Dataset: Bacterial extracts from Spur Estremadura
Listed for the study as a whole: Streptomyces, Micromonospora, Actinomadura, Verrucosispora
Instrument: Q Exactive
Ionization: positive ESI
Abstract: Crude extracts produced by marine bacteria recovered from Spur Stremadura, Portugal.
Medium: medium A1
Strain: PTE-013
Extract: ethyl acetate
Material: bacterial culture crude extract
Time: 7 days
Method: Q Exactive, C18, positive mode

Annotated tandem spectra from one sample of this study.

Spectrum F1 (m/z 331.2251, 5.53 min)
331.2263 100 C21H31O3+ precursor
313.2155 96 C21H29O2+
175.1116 24 C12H15O+
277.2169 10 C18H29O2+
295.2267 9
163.1115 8 C11H15O+
107.0858 7 C8H11+
109.1014 6 C8H13+
137.0596 6 C8H9O2+
81.0704 6 C6H9+
95.0859 6 C7H11+
151.1116 5 C10H15O+
93.0703 5 C7H9+
109.0650 5 C7H9O+
149.1323 5 C11H17+
98.9845 4
121.1012 4 C9H13+
135.1167 4 C10H15+
133.1011 4 C10H13+
147.1167 4
159.1167 4
271.2050 3
189.1271 3
295.2013 3
161.0959 3
145.1009 3
259.2055 3
157.1010 3
Assignment: Formula C21H30O3 ([M+H]+), rings plus double bonds: 7. No structure assigned.

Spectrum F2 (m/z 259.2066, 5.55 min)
259.2054 100 C18H27O+ precursor
241.1954 88 C18H25+
201.1637 55 C15H21+
159.1168 42 C12H15+
145.1011 40 C11H13+
133.1013 38 C10H13+
105.0702 37 C8H9+
147.1167 32 C11H15+
81.0704 31 C6H9+
95.0859 29 C7H11+
163.1482 29 C12H19+
185.1323 28 C14H17+
91.0547 25 C7H7+
121.1014 24 C9H13+
119.0858 24 C9H11+
131.0857 24 C10H11+
161.1325 22 C12H17+
93.0704 20 C7H9+
223.1691 18
171.1166 17 C13H15+
107.0858 16 C8H11+
79.0548 15 C6H7+
109.1015 14 C8H13+
187.1476 14 C14H19+
125.0233 13
173.1323 13 C13H17+
199.1483 13 C15H19+
205.1583 12 C14H21O+
Assignment: Ion formula C18H27O+; adduct and structure open.

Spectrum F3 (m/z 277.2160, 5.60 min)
277.2159 100 C18H29O2+ precursor
135.1168 87 C10H15+
121.1013 40 C9H13+
81.0704 39 C6H9+
93.0703 37 C7H9+
95.0859 34 C7H11+
149.1324 34 C11H17+
107.0858 29 C8H11+
79.0548 18 C6H7+
133.1012 17 C10H13+
159.1167 15 C12H15+
259.2051 14 C18H27O+
147.1166 14 C11H15+
241.1948 13 C18H25+
109.1014 12 C8H13+
195.1378 12 C12H19O2+
119.0856 11 C9H11+
105.0701 11 C8H9+
145.1010 9 C11H13+
91.0546 9 C7H7+
161.1323 9 C12H17+
177.1274 9 C12H17O+
201.1637 9 C15H21+
83.0861 8 C6H11+
131.0856 7 C10H11+
185.1325 6
163.1477 5 C12H19+
163.1114 5 C11H15O+
Assignment: Ion formula C18H29O2+; adduct and structure open.
